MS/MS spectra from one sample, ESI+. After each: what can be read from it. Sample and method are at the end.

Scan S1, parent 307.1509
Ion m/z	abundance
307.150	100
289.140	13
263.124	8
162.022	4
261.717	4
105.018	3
Composition C15H24NaO5+; not identified further. Eluted at 189 s.
Peaks:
- 307.150 precursor
- 289.140 C15H22NaO4+
- 263.124 C13H20NaO4+
- 105.018 C3H5O4+

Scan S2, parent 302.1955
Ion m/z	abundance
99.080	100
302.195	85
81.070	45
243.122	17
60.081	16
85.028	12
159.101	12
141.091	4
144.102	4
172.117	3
C15H28NO5+; most likely C15H27NO5 as [M+H]+. No structure assigned. Eluted at 142 s.
Peaks:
- 302.195 precursor
- 243.122 C12H19O5+
- 159.101 C8H15O3+
- 141.091 C8H13O2+
- 99.080 C6H11O+
- 85.028 C4H5O2+
- 81.070 C6H9+
- 60.081 C3H10N+
Structure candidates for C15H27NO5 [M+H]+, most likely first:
- CC1CCCC(CC(=O)OC(CC(=O)[O-])C[N+](C)(C)C)O1 (in silico): 12%
- CCC1CCC(CC(=O)OC(CC(=O)[O-])C[N+](C)(C)C)O1 (in silico): 3%
- not listed: 85%

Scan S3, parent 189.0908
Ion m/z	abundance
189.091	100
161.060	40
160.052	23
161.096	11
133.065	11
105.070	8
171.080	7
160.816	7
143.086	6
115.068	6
Composition C12H13O2+; not identified further. Eluted at 153 s.
Peaks:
- 189.091 precursor
- 171.080 C12H11O+
- 161.096 C11H13O+
- 161.060 C10H9O2+
- 160.052 C10H8O2+•
- 143.086 C11H11+
- 133.065 C9H9O+
- 105.070 C8H9+

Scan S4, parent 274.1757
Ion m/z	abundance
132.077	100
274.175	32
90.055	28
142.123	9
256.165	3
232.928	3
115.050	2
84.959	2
Ion C12H24N3O4+; neutral C12H23N3O4, RDBE 3; structure open. Eluted at 128 s.
Peaks:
- 274.175 precursor
- 142.123 C8H16NO+
- 132.077 C4H10N3O2+
- 90.055 C3H8NO2+

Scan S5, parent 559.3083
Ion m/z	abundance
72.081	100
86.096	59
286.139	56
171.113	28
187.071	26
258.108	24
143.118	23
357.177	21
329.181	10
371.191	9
C24H43N6O9+; most likely C24H42N6O9 as [M+H]+. No structure assigned. Eluted at 133 s.
Peaks:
- 371.191 C16H27N4O6+
- 357.177 C15H25N4O6+
- 286.139 C12H20N3O5+
- 258.108 C10H16N3O5+
- 187.071 C7H11N2O4+
- 171.113 C8H15N2O2+
- 143.118 C7H15N2O+
- 86.096 C5H12N+
- 72.081 C4H10N+

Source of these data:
Organism or sample type: Mus musculus
MS platform: Q Exactive
Preparation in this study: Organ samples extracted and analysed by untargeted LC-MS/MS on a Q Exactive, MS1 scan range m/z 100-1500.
Sex: female
Material: heart
Dataset: ABX 3D Mouse Plates 22-28
MassIVE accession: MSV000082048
